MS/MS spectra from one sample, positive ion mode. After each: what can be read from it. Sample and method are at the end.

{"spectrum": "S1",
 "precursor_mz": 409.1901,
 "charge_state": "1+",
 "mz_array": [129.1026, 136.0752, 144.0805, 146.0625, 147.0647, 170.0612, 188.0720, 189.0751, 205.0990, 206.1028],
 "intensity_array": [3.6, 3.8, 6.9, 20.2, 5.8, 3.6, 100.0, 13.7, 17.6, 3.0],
 "ion": ["", "", "C10H10N+", "", "", "", "C11H10NO2+", "", "C11H13N2O2+", ""]}
Interpretation: The ion is C22H25N4O4+. Class: Indoles and derivatives. Estimated probability 0.99. It comes off at 2.0 min.
Structure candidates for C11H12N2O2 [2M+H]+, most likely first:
- 0.30 Tryptophan, NC(Cc1c[nH]c2ccccc12)C(=O)O
- 0.70 none of these

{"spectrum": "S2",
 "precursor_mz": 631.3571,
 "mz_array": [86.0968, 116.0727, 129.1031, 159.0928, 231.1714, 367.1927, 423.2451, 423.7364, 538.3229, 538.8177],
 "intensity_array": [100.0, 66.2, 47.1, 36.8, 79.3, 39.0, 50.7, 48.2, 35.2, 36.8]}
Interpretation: No confident match or formula. It comes off at 3.0 min.

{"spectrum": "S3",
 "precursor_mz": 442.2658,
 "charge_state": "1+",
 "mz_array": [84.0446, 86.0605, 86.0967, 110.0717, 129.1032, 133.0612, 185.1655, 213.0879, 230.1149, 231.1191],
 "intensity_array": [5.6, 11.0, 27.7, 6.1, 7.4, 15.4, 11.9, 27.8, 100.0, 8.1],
 "ion": ["C4H6NO+", "C4H8NO+", "C5H12N+", "C5H8N3+", "C6H13N2O+", "C4H9N2O3+", "C10H21N2O+", "C9H13N2O4+", "C9H16N3O4+", ""]}
Interpretation: Likely formula C20H35N5O6 ([M+H]+, ion C20H36N5O6+). Estimated probability 0.96. It comes off at 2.2 min.
Structure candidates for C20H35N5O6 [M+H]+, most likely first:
- 0.09 CC(C)CC(N)C(=O)NC(C(=O)N1CCCC1C(=O)NC(CC(N)=O)C(=O)O)C(C)C (in silico)
- 0.06 CCC(C)C(N)C(=O)NC(C(=O)N1CCCC1C(=O)NC(CC(N)=O)C(=O)O)C(C)C (in silico)
- 0.85 none of these

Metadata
Organism or sample type: Enterococcus faecalis
Instrument: maXis
Study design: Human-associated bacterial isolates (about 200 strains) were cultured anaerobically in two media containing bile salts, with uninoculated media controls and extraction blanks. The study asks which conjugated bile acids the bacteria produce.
Material: bacterial culture
Method: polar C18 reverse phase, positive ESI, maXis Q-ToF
Strain: Enterococcus faecalis ERV103
Time: 72 h anaerobic incubation
Medium: fecal culture medium with bile salts
Extract: methanol
Study: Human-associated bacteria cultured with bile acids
